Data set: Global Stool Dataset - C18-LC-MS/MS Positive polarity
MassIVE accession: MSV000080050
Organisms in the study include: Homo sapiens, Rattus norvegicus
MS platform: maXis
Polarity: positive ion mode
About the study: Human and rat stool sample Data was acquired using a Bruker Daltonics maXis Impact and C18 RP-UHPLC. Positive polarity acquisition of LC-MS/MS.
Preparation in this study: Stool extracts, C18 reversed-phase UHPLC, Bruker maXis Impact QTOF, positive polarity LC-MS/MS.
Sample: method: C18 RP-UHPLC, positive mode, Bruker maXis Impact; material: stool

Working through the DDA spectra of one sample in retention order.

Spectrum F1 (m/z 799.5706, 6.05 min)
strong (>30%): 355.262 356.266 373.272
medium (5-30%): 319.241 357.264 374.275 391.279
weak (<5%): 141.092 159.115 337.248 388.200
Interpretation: The ion is C48H79O9+. Another ion of the same compound would help confirm this. Confidence 0.93.
Peak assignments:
  159.115 C12H15+
  319.241 C24H31+
  355.262 C24H35O2+
  373.272 C24H37O3+

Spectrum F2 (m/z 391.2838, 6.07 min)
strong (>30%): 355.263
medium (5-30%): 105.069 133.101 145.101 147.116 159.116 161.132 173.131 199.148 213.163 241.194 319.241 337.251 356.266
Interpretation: The ion is C24H39O4+. Confidence 1.00.
Peak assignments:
  105.069 C8H9+
  133.101 C10H13+
  145.101 C11H13+
  147.116 C11H15+
  159.116 C12H15+
  161.132 C12H17+
  173.131 C13H17+
  199.148 C15H19+ loss of C9H20O4
  213.163 C16H21+ loss of C8H18O4
  241.194 C18H25+ loss of C6H14O4
  319.241 C24H31+ loss of H8O4
  337.251 C24H33O+ loss of 3 H2O
  355.263 C24H35O2+ loss of 2 H2O

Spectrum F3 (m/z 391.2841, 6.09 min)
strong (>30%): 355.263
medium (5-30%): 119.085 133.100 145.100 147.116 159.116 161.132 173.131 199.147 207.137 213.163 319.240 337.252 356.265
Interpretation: The ion is C24H39O4+. Likely class: Steroids and steroid derivatives. Confidence 1.00.
Peak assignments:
  119.085 C9H11+
  133.100 C10H13+
  145.100 C11H13+
  147.116 C11H15+
  159.116 C12H15+
  161.132 C12H17+
  173.131 C13H17+
  199.147 C15H19+ loss of C9H20O4
  207.137 C13H19O2+ loss of C11H20O2
  213.163 C16H21+ loss of C8H18O4
  319.240 C24H31+ loss of H8O4
  337.252 C24H33O+ loss of 3 H2O
  355.263 C24H35O2+ loss of 2 H2O

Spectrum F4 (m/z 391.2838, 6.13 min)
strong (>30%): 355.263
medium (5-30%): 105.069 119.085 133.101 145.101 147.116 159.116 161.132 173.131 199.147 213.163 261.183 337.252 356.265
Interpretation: The ion is C24H39O4+. Likely class: Steroids and steroid derivatives. Confidence 1.00.
Peak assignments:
  105.069 C8H9+
  119.085 C9H11+
  133.101 C10H13+
  145.101 C11H13+
  147.116 C11H15+
  159.116 C12H15+
  161.132 C12H17+
  173.131 C13H17+
  199.147 C15H19+ loss of C9H20O4
  213.163 C16H21+ loss of C8H18O4
  261.183 C17H25O2+ loss of C7H14O2
  337.252 C24H33O+ loss of 3 H2O
  355.263 C24H35O2+ loss of 2 H2O

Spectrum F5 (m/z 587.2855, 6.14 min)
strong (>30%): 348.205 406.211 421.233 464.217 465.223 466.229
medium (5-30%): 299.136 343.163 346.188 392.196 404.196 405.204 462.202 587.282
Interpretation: Ion C33H39N4O6+, likely [M+H]+ of C33H38N4O6; structure open. Likely class: Tetrapyrroles and derivatives. Confidence 0.99.
Peak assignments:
  299.136 C17H19N2O3+
  343.163 C19H23N2O4+
  346.188 C22H24N3O+
  348.205 C22H26N3O+
  392.196 C23H26N3O3+ loss of C10H13NO3
  404.196 C24H26N3O3+ loss of C9H13NO3
  406.211 C24H28N3O3+ loss of C9H11NO3
  587.282 C33H39N4O6+ precursor
Structure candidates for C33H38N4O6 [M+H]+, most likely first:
  0.22 C=CC1=C(C)C(Cc2[nH]c(C=c3[nH]c(=CC4=NC(=O)C(C)C4=CC)c(C)c3CCC(=O)O)c(CCC(=O)O)c2C)NC1=O
  0.78 something else

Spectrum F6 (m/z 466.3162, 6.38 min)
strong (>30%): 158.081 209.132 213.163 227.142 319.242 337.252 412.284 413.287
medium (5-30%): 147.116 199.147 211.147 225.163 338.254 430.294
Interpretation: Neutral formula C26H43NO6 ([M+H]+); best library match glycocholic acid, SMILES CC(CCC(=O)NCC(=O)O)C1CCC2C3C(O)CC4CC(O)CCC4(C)C3CC(O)C12C. Alternative with the same formula: glycohyocholic acid (CC(CCC(=O)NCC(=O)O)C1CCC2C3C(O)C(O)C4CC(O)CCC4(C)C3CCC12C). (Lipids and lipid-like molecules > Steroids and steroid derivatives).
Peak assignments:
  147.116 C11H15+
  158.081 C7H12NO3+
  199.147 C15H19+
  209.132 C16H17+
  211.147 C16H19+
  213.163 C16H21+
  225.163 C17H21+
  227.142 C16H19O+
  319.242 C24H31+ loss of C2H13NO6
  337.252 C24H33O+ loss of C2H11NO5
  412.284 C26H38NO3+ loss of 3 H2O

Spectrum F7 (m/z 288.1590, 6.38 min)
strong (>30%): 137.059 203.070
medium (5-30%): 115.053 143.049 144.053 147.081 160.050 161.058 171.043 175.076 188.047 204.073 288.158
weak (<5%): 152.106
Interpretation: The ion is C17H22NO3+. Confidence 1.00.
Peak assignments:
  115.053 C9H7+ loss of C8H15NO3
  137.059 C8H9O2+ loss of C9H13NO
  143.049 C10H7O+ loss of C7H15NO2
  147.081 C10H11O+ loss of C7H11NO2
  152.106 C9H14NO+ loss of C8H8O2
  160.050 C10H8O2+•
  161.058 C10H9O2+ loss of C7H13NO
  171.043 C11H7O2+ loss of C6H15NO
  175.076 C11H11O2+ loss of C6H11NO
  188.047 C11H8O3+•
  203.070 C12H11O3+ loss of C5H11N
  288.158 C17H22NO3+ precursor

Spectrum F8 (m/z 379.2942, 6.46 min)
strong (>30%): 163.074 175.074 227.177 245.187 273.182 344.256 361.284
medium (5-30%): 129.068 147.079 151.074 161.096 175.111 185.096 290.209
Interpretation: Best ion formula, uncertain: C22H39N2O3+. Confidence 0.54.
Peak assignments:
  129.068 C10H9+
  147.079 C10H11O+
  151.074 C9H11O2+
  161.096 C11H13O+
  163.074 C10H11O2+
  175.074 C11H11O2+
  175.111 C12H15O+
  185.096 C13H13O+ loss of C9H26N2O2
  245.187 C17H25O+ loss of C5H14N2O2
  290.209 C18H28NO2+ loss of C4H11NO
  344.256 C22H34NO2+ loss of H2O + NH3
  361.284 C22H37N2O2+ loss of H2O

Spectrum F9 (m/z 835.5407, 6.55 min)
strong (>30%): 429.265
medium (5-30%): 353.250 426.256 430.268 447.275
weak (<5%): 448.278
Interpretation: The ion is C48H76NaO10+. Likely class: Steroids and steroid derivatives. Confidence 0.97.
Peak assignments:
  353.250 C17H37O7+
  447.275 C26H39O6+

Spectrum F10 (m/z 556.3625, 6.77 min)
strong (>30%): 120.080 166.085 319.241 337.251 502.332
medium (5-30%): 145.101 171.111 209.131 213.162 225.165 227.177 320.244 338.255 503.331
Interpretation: [M+H]+ of C33H49NO6. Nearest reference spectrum Phe-CA, CC(CCC(=O)NC(Cc1ccccc1)C(=O)O)C1CCC2C3C(O)CC4CC(O)CCC4(C)C3CC(O)C12C; the fit is partial, so an isomer is as likely. The spectrum does not separate it from Phe-gMCA (CC(CCC(=O)NC(Cc1ccccc1)C(=O)O)C1CCC2C3C(O)C(O)C4CC(O)CCC4(C)C3CCC12C).
Peak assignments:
  120.080 C8H10N+
  145.101 C11H13+
  166.085 C9H12NO2+
  209.131 C16H17+
  213.162 C16H21+
  227.177 C17H23+
  319.241 C24H31+
  337.251 C24H33O+
  502.332 C33H44NO3+ loss of 3 H2O
  503.331 C30H47O6+ loss of C3H3N

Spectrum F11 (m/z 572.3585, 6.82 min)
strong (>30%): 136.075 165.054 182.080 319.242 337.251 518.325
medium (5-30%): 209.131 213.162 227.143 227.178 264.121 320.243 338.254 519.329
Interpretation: C33H49NO7, seen as [M+H]+. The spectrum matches Tyr-CA, CC(CCC(=O)NC(Cc1ccc(O)cc1)C(=O)O)C1CCC2C3C(O)CC4CC(O)CCC4(C)C3CC(O)C12C (MSI level 2).
Peak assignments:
  136.075 C8H10NO+ tyrosine immonium
  165.054 C9H9O3+ (*C(Cc1ccc(O)cc1)C(=O)O)
  182.080 C9H12NO3+ (*NC(Cc1ccc(O)cc1)C(=O)O)
  209.131 C16H17+
  213.162 C16H21+
  227.143 C16H19O+
  227.178 C17H23+
  264.121 C14H18NO4+ (*C(C)CCC(=O)NC(Cc1ccc(O)cc1)C(=O)O)
  319.242 C24H31+
  337.251 C24H33O+
  518.325 C33H44NO4+ loss of 3 H2O

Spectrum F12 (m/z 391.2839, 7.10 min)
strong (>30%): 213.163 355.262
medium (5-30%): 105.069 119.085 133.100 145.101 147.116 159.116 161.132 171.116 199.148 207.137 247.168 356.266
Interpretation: The ion is C24H39O4+. Likely class: Steroids and steroid derivatives. Confidence 1.00.
Peak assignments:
  105.069 C8H9+
  119.085 C9H11+
  133.100 C10H13+
  145.101 C11H13+
  147.116 C11H15+
  159.116 C12H15+
  161.132 C12H17+
  171.116 C13H15+
  199.148 C15H19+ loss of C9H20O4
  207.137 C13H19O2+ loss of C11H20O2
  213.163 C16H21+ loss of C8H18O4
  247.168 C16H23O2+ loss of C8H16O2
  355.262 C24H35O2+ loss of 2 H2O

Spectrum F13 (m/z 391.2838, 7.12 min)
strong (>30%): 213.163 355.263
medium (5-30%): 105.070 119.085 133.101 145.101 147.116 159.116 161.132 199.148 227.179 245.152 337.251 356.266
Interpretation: The ion is C24H39O4+. Likely class: Steroids and steroid derivatives. Confidence 1.00.
Peak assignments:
  105.070 C8H9+
  119.085 C9H11+
  133.101 C10H13+
  145.101 C11H13+
  147.116 C11H15+
  159.116 C12H15+
  161.132 C12H17+
  199.148 C15H19+ loss of C9H20O4
  213.163 C16H21+ loss of C8H18O4
  227.179 C17H23+ loss of C7H16O4
  245.152 C16H21O2+ loss of C8H18O2
  337.251 C24H33O+ loss of 3 H2O
  355.263 C24H35O2+ loss of 2 H2O

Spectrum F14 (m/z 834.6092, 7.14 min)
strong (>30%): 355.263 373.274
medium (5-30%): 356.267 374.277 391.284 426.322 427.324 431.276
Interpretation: The ion is C48H84NO10+. Confidence 0.97.
Peak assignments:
  355.263 C24H35O2+
  373.274 C24H37O3+
  391.284 C24H39O4+
  426.322 C24H44NO5+
  431.276 C26H39O5+

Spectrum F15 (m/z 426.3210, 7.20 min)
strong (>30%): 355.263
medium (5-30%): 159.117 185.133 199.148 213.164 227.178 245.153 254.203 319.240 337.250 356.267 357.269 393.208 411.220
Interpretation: [M+NH4]+ of C24H40O5. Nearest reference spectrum cholic acid, CC(CCC(=O)O)C1CCC2C3C(O)CC4CC(O)CCC4(C)C3CC(O)C12C; the fit is partial, so an isomer is as likely. (Lipids and lipid-like molecules > Steroids and steroid derivatives) May be an in-source fragment of F14.
Peak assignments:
  159.117 C12H15+
  185.133 C14H17+
  199.148 C15H19+
  213.164 C16H21+
  227.178 C17H23+ loss of C7H21NO5
  337.250 C24H33O+ loss of H11NO4
  355.263 C24H35O2+ loss of H9NO3

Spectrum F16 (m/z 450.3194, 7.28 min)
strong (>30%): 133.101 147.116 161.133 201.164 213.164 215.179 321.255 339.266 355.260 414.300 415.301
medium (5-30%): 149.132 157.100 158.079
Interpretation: [M+H]+ of C26H43NO5: Glycoursodeoxycholic acid, CC(CCC(=O)NCC(=O)O)C1CCC2C3C(O)CC4CC(O)CCC4(C)C3CCC12C, or an isomer much like it. Likely class: Steroids and steroid derivatives. Confidence 0.95.
Peak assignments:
  133.101 C10H13+
  147.116 C11H15+
  149.132 C11H17+
  157.100 C12H13+
  158.079 C7H12NO3+
  201.164 C15H21+
  213.164 C16H21+
  215.179 C16H23+
  321.255 C24H33+ loss of C2H11NO5
  339.266 C24H35O+ loss of C2H9NO4
  355.260 C24H35O2+ loss of C2H9NO3
  414.300 C26H40NO3+ loss of 2 H2O
Structure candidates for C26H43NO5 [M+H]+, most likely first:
  0.48 Glycoursodeoxycholic acid, CC(CCC(=O)NCC(=O)O)C1CCC2C3C(O)CC4CC(O)CCC4(C)C3CCC12C
  0.05 glycodeoxycholic acid, CC(CCC(=O)NCC(=O)O)C1CCC2C3CCC4CC(O)CCC4(C)C3CC(O)C12C
  0.47 something else

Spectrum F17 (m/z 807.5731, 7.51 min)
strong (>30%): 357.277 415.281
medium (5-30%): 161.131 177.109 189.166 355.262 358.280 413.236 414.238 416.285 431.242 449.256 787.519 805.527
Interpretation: The ion is C48H80NaO8+. Likely class: Steroids and steroid derivatives. Confidence 1.00.
Peak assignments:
  161.131 C12H17+
  355.262 C24H35O2+
  431.242 C25H35O6+

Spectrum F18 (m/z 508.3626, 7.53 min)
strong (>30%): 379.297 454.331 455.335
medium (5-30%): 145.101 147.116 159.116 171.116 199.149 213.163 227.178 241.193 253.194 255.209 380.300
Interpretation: Level 3: related to the [M+H]+ ion of Anhydroscymnol, CC(CCC1OCC1CO)C1CCC2C3C(O)CC4CC(O)CCC4(C)C3CC(O)C12C, with +C2H3NO (+57.0215 Da). Ion C29H50NO6+, neutral C29H49NO6. The link is tentative.
Peak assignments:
  145.101 C11H13+
  147.116 C11H15+
  159.116 C12H15+
  171.116 C13H15+
  213.163 C16H21+
  227.178 C17H23+
  253.194 C19H25+
  255.209 C19H27+
  379.297 C27H39O+ loss of C2H11NO5
  454.331 C29H44NO3+ loss of 3 H2O

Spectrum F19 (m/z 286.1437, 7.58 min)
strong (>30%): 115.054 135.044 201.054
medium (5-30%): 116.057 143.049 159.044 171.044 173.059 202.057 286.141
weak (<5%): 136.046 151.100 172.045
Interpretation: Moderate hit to Piperine, O=C(C=CC=Cc1ccc2c(c1)OCO2)N1CCCCC1; C17H19NO3 as [M+H]+. The formula is firmer than the structure. Compound class: Alkaloids and derivatives.
Peak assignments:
  115.054 C9H7+ loss of C8H13NO3
  135.044 C8H7O2+ loss of C9H13NO
  143.049 C10H7O+ loss of C7H13NO2
  159.044 C10H7O2+ loss of C7H13NO
  171.044 C11H7O2+ loss of C6H13NO
  173.059 C11H9O2+ loss of C6H11NO
  201.054 C12H9O3+ loss of C5H11N
  286.141 C17H20NO3+ precursor

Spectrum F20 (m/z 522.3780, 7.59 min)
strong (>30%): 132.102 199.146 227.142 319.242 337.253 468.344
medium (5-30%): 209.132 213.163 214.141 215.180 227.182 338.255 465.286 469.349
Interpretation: [M+H]+ of C30H51NO6. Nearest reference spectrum Leucocholic acid, CC(C)CC(NC(=O)CCC(C)C1CCC2C3C(O)CC4CC(O)CCC4(C)C3CC(O)C12C)C(=O)O; the fit is partial, so an isomer is as likely.
Peak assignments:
  132.102 C6H14NO2+
  199.146 C15H19+
  209.132 C16H17+
  213.163 C16H21+
  214.141 C11H20NO3+
  227.142 C16H19O+
  468.344 C30H46NO3+ loss of 3 H2O

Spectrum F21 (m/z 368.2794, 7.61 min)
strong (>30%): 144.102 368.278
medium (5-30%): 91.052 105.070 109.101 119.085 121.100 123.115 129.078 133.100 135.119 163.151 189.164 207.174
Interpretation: The ion is C21H38NO4+. Confidence 0.99.
Peak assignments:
  105.070 C8H9+
  109.101 C8H13+
  119.085 C9H11+
  121.100 C9H13+
  133.100 C10H13+
  144.102 C7H14NO2+
  189.164 C14H21+ loss of C7H17NO4
  207.174 C14H23O+ loss of C7H15NO3
  368.278 C21H38NO4+ precursor

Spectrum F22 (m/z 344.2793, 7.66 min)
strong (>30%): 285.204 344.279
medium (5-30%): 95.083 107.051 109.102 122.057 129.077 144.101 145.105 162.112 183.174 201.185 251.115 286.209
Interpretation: The ion is C19H38NO4+. Confidence 1.00.
Peak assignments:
  144.101 C7H14NO2+
  162.112 C7H16NO3+ loss of C12H22O
  183.174 C12H23O+ loss of C7H15NO3
  201.185 C12H25O2+ loss of C7H13NO2
  285.204 C16H29O4+ loss of C3H9N
  344.279 C19H38NO4+ precursor

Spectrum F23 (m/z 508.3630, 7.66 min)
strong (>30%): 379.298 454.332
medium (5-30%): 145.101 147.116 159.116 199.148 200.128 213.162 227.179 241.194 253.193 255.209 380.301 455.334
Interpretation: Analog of Anhydroscymnol (CC(CCC1OCC1CO)C1CCC2C3C(O)CC4CC(O)CCC4(C)C3CC(O)C12C); mass difference +57.0215, +C2H3NO. That gives C29H49NO6 ([M+H]+). Treat the relationship as a lead only.
Peak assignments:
  145.101 C11H13+
  147.116 C11H15+
  159.116 C12H15+
  199.148 C15H19+
  213.162 C16H21+
  227.179 C17H23+
  253.193 C19H25+
  255.209 C19H27+
  379.298 C27H39O+ loss of C2H11NO5
  454.332 C29H44NO3+ loss of 3 H2O

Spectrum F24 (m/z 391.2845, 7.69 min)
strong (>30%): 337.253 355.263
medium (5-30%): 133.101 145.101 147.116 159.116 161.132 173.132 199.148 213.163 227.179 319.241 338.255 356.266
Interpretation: The ion is C24H39O4+. Likely class: Steroids and steroid derivatives. May be an in-source fragment. Confidence 1.00.
Peak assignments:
  133.101 C10H13+
  145.101 C11H13+
  147.116 C11H15+
  159.116 C12H15+
  161.132 C12H17+
  173.132 C13H17+
  199.148 C15H19+ loss of C9H20O4
  213.163 C16H21+ loss of C8H18O4
  227.179 C17H23+ loss of C7H16O4
  319.241 C24H31+ loss of H8O4
  337.253 C24H33O+ loss of 3 H2O
  355.263 C24H35O2+ loss of 2 H2O

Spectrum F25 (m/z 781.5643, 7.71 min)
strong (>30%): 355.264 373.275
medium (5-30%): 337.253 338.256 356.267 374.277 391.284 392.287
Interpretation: The ion is C48H77O8+. Likely class: Steroids and steroid derivatives. Confidence 1.00.
Peak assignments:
  337.253 C24H33O+
  355.264 C24H35O2+
  373.275 C24H37O3+
  391.284 C24H39O4+

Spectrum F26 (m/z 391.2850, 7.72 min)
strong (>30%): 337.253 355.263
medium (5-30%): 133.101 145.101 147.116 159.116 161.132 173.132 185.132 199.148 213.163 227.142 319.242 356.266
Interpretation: The ion is C24H39O4+. Likely class: Steroids and steroid derivatives. May be an in-source fragment. Confidence 1.00.
Peak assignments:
  133.101 C10H13+
  145.101 C11H13+
  147.116 C11H15+
  159.116 C12H15+
  161.132 C12H17+
  173.132 C13H17+
  185.132 C14H17+
  199.148 C15H19+ loss of C9H20O4
  213.163 C16H21+ loss of C8H18O4
  319.242 C24H31+ loss of H8O4
  337.253 C24H33O+ loss of 3 H2O
  355.263 C24H35O2+ loss of 2 H2O

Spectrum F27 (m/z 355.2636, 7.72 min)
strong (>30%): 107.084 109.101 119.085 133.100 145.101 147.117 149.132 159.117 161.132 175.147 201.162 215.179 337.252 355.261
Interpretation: The ion is C24H35O2+. Likely class: Steroids and steroid derivatives. May be an in-source fragment. Confidence 0.99.
Peak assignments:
  107.084 C8H11+
  109.101 C8H13+
  119.085 C9H11+
  133.100 C10H13+
  145.101 C11H13+
  147.117 C11H15+
  149.132 C11H17+
  159.117 C12H15+ loss of C12H20O2
  161.132 C12H17+ loss of C12H18O2
  175.147 C13H19+ loss of C11H16O2
  201.162 C15H21+ loss of C9H14O2
  215.179 C16H23+ loss of C8H12O2
  337.252 C24H33O+ loss of H2O
  355.261 C24H35O2+ precursor

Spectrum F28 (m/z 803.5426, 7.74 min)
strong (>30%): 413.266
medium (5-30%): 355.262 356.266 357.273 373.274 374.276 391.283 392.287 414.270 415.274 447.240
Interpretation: The ion is C48H76NaO8+. Likely class: Steroids and steroid derivatives. Confidence 1.00.
Peak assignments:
  355.262 C24H35O2+
  357.273 C22H38NaO2+
  373.274 C24H37O3+

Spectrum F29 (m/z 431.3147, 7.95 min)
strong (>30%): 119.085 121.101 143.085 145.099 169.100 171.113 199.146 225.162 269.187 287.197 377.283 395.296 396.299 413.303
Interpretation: The ion is C27H43O4+. Likely class: Steroids and steroid derivatives. Confidence 1.00.
Peak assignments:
  119.085 C9H11+
  121.101 C9H13+
  143.085 C11H11+
  169.100 C13H13+
  225.162 C17H21+
  269.187 C19H25O+ loss of C8H18O3
  377.283 C27H37O+ loss of 3 H2O
  395.296 C27H39O2+ loss of 2 H2O
  413.303 C27H41O3+ loss of H2O

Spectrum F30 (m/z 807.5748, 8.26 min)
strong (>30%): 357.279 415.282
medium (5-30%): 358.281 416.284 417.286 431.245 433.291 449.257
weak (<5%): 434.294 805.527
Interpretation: The ion is C48H80NaO8+. Likely class: Steroids and steroid derivatives. Confidence 1.00.
Peak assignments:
  357.279 C24H37O2+

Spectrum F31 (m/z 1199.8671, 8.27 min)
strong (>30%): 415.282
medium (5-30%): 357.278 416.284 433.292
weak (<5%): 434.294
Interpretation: Unknown.

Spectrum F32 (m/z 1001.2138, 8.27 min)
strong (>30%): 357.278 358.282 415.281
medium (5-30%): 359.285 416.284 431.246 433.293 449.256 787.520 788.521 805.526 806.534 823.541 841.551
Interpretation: No confident match or formula.

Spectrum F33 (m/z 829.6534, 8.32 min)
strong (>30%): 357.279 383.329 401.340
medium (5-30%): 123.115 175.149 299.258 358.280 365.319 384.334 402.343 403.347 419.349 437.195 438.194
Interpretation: No confident match or formula.
